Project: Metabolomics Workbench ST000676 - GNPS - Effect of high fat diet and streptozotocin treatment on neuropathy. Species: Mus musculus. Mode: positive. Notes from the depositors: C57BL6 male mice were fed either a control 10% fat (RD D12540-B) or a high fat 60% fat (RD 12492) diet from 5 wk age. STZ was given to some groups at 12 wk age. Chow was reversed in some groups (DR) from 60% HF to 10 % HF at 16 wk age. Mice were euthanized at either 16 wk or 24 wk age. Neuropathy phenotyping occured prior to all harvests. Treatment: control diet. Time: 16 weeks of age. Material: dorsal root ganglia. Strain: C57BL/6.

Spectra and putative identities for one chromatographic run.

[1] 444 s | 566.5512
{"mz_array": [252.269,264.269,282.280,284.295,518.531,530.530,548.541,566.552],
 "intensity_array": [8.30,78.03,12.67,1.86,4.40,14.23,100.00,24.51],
 "label": ["C17H34N+","C18H34N+","C18H36NO+","","C35H68NO+ (CH4O2 lost)","C36H68NO+ (2 H2O lost)","C36H70NO2+ (H2O lost)","C36H72NO3+ precursor"]}
Interpretation: [M+H]+ of Cer 18:1;O2/18:0, C36H71NO3 (rule-based lipid annotation).

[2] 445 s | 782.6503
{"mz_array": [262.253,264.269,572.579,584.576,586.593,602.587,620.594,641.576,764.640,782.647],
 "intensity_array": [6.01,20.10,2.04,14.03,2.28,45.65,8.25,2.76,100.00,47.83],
 "label": ["C18H32N+","C18H34N+","","C40H74NO+","","C40H76NO2+","","","C46H86NO7+ (H2O lost)","C46H88NO8+ precursor"]}
Interpretation: Ion C46H88NO8+, likely [M+H]+ of C46H87NO8; structure open. Likely class: Sphingolipids. Confidence 0.96.

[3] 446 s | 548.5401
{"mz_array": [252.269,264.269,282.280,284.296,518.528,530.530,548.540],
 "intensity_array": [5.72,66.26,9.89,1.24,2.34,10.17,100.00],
 "label": ["C17H34N+","C18H34N+","C18H36NO+","","","C36H68NO+ (H2O lost)","C36H70NO2+ precursor"]}
Interpretation: The ion is C36H70NO2+. Likely class: Sphingolipids. Confidence 1.00.

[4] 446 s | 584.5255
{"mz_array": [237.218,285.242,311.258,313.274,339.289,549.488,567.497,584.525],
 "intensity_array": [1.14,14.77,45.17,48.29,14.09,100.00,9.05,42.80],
 "label": ["","C17H33O3+","C19H35O3+","C19H37O3+","C21H39O3+","C35H65O4+ (H2O + NH3 lost)","C35H67O5+ (NH3 lost)","C35H70NO5+ precursor"]}
Interpretation: [M+NH4]+ of DG 16:0_16:1, C35H66O5 (rule-based lipid annotation).

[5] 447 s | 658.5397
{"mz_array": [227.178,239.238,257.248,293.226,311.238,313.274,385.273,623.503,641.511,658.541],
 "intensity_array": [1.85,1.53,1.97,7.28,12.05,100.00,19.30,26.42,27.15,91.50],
 "label": ["","","","C22H29+","C22H31O+","C19H37O3+","C25H37O3+","C41H67O4+ (H2O + NH3 lost)","C41H69O5+ (NH3 lost)","C41H72NO5+ precursor"]}
Interpretation: Head-group and chain ions give diacylglycerol: DG 16:0_22:6, C41H68O5, [M+NH4]+.

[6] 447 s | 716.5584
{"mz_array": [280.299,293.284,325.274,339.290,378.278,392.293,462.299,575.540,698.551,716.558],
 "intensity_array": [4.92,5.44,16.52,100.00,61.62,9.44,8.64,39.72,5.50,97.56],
 "label": ["C19H38N+","C20H37O+","C20H37O3+","C21H39O3+","","","C23H45NO6P+","C38H71O3+","C40H77NO6P+ (H2O lost)","C40H79NO7P+ precursor"]}
Interpretation: Ion C40H79NO7P+, likely [M+H]+ of C40H78NO7P; structure open. Likely class: Glycerophospholipids. Confidence 1.00.

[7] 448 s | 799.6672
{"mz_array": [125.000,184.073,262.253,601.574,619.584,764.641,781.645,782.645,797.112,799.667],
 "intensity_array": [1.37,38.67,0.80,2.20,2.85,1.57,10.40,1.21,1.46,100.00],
 "label": ["","C5H15NO4P+","","","C44H75O+","","","","","C46H92N2O6P+ precursor"]}
Interpretation: [M+H]+ of SM 41:2;O2, C46H91N2O6P (rule-based lipid annotation).

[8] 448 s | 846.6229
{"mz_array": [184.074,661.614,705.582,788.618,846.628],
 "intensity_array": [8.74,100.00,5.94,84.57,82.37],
 "label": ["C5H15NO4P+","C43H81O4+","","C44H87NO8P+ (C2H2O2 lost)","C46H89NO10P+ precursor"]}
Interpretation: Ion C46H89NO10P+, likely [M+H]+ of C46H88NO10P; structure open. Likely class: Glycerophospholipids. Confidence 1.00.

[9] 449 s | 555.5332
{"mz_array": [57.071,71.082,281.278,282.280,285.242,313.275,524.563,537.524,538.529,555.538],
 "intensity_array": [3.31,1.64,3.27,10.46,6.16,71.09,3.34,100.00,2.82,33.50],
 "label": ["","","","","C17H33O3+","C19H37O3+","","C35H69O3+ (H2O lost)","","C35H71O4+ precursor"]}
Interpretation: The ion is C35H71O4+. Likely class: Glycerolipids. Confidence 1.00.

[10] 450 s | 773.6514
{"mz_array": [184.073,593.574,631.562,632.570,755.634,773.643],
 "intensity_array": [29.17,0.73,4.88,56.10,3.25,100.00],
 "label": ["C5H15NO4P+","","","","",""]}
Interpretation: [M+H]+ of SM 39:1;O2, C44H89N2O6P (rule-based lipid annotation).

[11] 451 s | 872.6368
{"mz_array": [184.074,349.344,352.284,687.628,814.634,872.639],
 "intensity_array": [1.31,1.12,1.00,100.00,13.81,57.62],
 "label": ["","","","C45H83O4+","C46H89NO8P+ (C2H2O2 lost)","C48H91NO10P+ precursor"]}
Interpretation: [M+H]+ of PS 42:2, C48H90NO10P (rule-based lipid annotation).

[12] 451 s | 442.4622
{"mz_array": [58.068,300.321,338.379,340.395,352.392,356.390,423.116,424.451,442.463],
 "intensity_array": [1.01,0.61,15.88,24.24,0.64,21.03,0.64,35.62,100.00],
 "label": ["","","C23H48N+","C23H50N+","","C23H50NO+ (C5H10O lost)","","C28H58NO+ (H2O lost)","C28H60NO2+ precursor"]}
Interpretation: The ion is C28H60NO2+. Confidence 0.96.

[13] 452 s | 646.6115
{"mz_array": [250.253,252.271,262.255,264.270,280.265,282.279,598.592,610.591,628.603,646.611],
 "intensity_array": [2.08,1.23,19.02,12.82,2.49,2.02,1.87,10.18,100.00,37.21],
 "label": ["","","","","","","","C42H76NO+ (2 H2O lost)","C42H78NO2+ (H2O lost)","C42H80NO3+ precursor"]}
Interpretation: Ion C42H80NO3+, likely [M+H]+ of C42H79NO3; structure open. Likely class: Sphingolipids. Confidence 0.99.

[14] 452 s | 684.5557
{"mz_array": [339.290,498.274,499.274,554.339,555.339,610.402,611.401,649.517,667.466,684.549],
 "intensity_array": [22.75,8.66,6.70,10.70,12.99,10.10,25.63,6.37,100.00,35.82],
 "label": ["C21H39O3+","","","","","","","C43H69O4+ (H2O + NH3 lost)","","C43H74NO5+ precursor"]}
Interpretation: diacylglycerol; DG 18:1_22:6; C43H70O5; [M+NH4]+.

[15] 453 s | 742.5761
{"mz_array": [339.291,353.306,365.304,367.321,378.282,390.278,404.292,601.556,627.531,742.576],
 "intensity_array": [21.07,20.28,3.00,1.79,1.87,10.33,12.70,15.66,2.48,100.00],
 "label": ["C21H39O3+","C22H41O3+","C23H41O3+","C23H43O3+","","","C21H43NO4P+","C40H73O3+","","C42H81NO7P+ precursor"]}
Interpretation: Ion C42H81NO7P+, likely [M+H]+ of C42H80NO7P; structure open. Likely class: Glycerophospholipids. Confidence 0.97.

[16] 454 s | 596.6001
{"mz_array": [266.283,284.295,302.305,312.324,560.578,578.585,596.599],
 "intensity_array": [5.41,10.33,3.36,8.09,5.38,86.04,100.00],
 "label": ["","C18H38NO+","C18H40NO2+","","C38H74NO+ (2 H2O lost)","C38H76NO2+ (H2O lost)","C38H78NO3+ precursor"]}
Interpretation: C38H77NO3, seen as [M+H]+: Cer 38:0;O2. (ceramide)

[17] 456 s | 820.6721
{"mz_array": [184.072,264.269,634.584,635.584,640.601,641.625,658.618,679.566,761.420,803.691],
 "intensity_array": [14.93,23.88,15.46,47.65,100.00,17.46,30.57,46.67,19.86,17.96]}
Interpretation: Not annotated.

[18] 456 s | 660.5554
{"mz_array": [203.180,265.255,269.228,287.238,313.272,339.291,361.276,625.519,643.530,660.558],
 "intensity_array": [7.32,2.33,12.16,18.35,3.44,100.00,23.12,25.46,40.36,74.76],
 "label": ["C15H23+","","C20H29+","C20H31O+","","C21H39O3+","C23H37O3+","C41H69O4+ (H2O + NH3 lost)","C41H71O5+ (NH3 lost)","C41H74NO5+ precursor"]}
Interpretation: Lipid: DG 18:1_20:4 (C41H70O5, [M+NH4]+). Double-bond positions are not determined.

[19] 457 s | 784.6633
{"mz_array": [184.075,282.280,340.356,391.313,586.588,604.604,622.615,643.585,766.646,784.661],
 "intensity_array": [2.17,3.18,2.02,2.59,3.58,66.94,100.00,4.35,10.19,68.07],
 "label": ["","","","","","C40H78NO2+","C40H80NO3+","C39H79O6+","","C46H90NO8+ precursor"]}
Interpretation: Ion C46H90NO8+, likely [M+H]+ of C46H89NO8; structure open. Confidence 0.91.

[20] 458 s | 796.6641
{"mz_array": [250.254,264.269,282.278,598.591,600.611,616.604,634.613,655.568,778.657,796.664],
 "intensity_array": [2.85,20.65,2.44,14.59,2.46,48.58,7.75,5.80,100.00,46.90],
 "label": ["","C18H34N+","","C41H76NO+","","C41H78NO2+","C41H80NO3+","","C47H88NO7+ (H2O lost)","C47H90NO8+ precursor"]}
Interpretation: Ion C47H90NO8+, likely [M+H]+ of C47H89NO8; structure open. Likely class: Sphingolipids. Confidence 1.00.

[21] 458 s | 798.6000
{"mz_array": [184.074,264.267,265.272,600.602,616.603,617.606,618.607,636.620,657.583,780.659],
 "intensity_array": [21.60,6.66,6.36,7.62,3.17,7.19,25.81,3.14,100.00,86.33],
 "label": ["C5H15NO4P+","","","","","","","","C43H77O4+",""]}
Interpretation: The ion is C45H85NO8P+. Likely class: Glycerophospholipids. Confidence 0.95.

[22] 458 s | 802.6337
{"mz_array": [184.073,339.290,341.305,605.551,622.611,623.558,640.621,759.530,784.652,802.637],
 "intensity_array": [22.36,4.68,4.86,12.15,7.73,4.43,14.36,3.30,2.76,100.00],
 "label": ["C5H15NO4P+","C21H39O3+","C21H41O3+","C39H73O4+","C40H80NO3+","C39H75O5+","C40H82NO4+","","","C45H89NO8P+ precursor"]}
Interpretation: Level 3: PC 37:1 | C45H88NO8P | [M+H]+.

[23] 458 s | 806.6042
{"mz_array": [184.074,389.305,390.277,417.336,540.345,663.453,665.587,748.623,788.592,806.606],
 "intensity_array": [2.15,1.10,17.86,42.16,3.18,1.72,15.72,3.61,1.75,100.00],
 "label": ["C5H15NO4P+","","C20H41NO4P+","C27H45O3+","C29H51NO6P+","","C45H77O3+","","C47H83NO6P+ (H2O lost)","C47H85NO7P+ precursor"]}
Interpretation: The ion is C47H85NO7P+. Likely class: Glycerophospholipids. Confidence 0.99.

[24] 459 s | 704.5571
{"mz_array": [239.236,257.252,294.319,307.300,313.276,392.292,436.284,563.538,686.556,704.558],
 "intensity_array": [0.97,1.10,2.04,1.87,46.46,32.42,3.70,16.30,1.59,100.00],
 "label": ["","","","C21H39O+","C22H35N+•","C20H43NO4P+","C21H43NO6P+","C37H71O3+","","C39H79NO7P+ precursor"]}
Interpretation: Ion C39H79NO7P+, likely [M+H]+ of C39H78NO7P; structure open. Likely class: Glycerophospholipids. Confidence 1.00.

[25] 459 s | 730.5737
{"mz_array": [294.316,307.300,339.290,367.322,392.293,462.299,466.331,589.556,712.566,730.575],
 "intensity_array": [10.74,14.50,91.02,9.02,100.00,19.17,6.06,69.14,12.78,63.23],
 "label": ["C20H40N+","C21H39O+","C21H39O3+","C23H43O3+","C20H43NO4P+","C23H45NO6P+","C23H49NO6P+","C39H73O3+","C41H79NO6P+ (H2O lost)","C41H81NO7P+ precursor"]}
Interpretation: Ion C41H81NO7P+, likely [M+H]+ of C41H80NO7P; structure open. Likely class: Glycerophospholipids. Confidence 0.99.

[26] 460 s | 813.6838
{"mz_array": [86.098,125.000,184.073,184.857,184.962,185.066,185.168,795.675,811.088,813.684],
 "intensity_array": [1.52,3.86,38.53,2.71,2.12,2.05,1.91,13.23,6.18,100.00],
 "label": ["","C2H6O4P+","C5H15NO4P+","","","","","C47H92N2O5P+ (H2O lost)","","C47H94N2O6P+ precursor"]}
Interpretation: sphingomyelin; SM 42:2;O2; C47H93N2O6P; [M+H]+.

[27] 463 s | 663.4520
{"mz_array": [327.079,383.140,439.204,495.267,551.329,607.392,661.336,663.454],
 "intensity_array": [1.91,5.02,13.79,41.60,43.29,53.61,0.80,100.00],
 "label": ["","C22H24O4P+","C26H32O4P+","C30H40O4P+","C34H48O4P+","C38H56O4P+ (C4H8 lost)","","C42H64O4P+ precursor"]}
Interpretation: [M+H]+ of Tris(2,4-di-tert-butylphenyl)phosphate (C42H63O4P); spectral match. CC(C)(C)c1ccc(OP(=O)(Oc2ccc(C(C)(C)C)cc2C(C)(C)C)Oc2ccc(C(C)(C)C)cc2C(C)(C)C)c(C(C)(C)C)c1. Belongs to Organic acids and derivatives / Organic phosphoric acids and derivatives.

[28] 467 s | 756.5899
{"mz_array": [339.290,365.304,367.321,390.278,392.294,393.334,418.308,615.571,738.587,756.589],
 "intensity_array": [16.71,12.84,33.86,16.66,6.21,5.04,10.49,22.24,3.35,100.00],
 "label": ["C21H39O3+","C23H41O3+","C23H43O3+","","","","C22H45NO4P+","C41H75O3+","","C43H83NO7P+ precursor"]}
Interpretation: Ion C43H83NO7P+, likely [M+H]+ of C43H82NO7P; structure open. Likely class: Glycerophospholipids. Confidence 0.99.

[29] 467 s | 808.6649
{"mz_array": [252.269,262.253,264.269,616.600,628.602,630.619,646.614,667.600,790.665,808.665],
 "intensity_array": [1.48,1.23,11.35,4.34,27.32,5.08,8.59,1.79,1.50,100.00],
 "label": ["C17H34N+","C18H32N+","C18H34N+","C41H78NO2+","C42H78NO2+","C42H80NO2+","C42H80NO3+","C45H79O3+","","C48H90NO8+ precursor"]}
Interpretation: [M+H]+ of HexCer 18:1;O2/24:2, C48H89NO8 (rule-based lipid annotation).

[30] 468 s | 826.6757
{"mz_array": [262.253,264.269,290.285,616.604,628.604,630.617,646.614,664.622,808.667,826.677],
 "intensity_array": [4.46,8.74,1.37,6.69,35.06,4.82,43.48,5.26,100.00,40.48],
 "label": ["C18H32N+","C18H34N+","","C41H78NO2+","C42H78NO2+","C42H80NO2+","C42H80NO3+","C42H82NO4+","C48H90NO8+ (H2O lost)","C48H92NO9+ precursor"]}
Interpretation: Ion C48H92NO9+, likely [M+H]+ of C48H91NO9; structure open. Confidence 0.99.
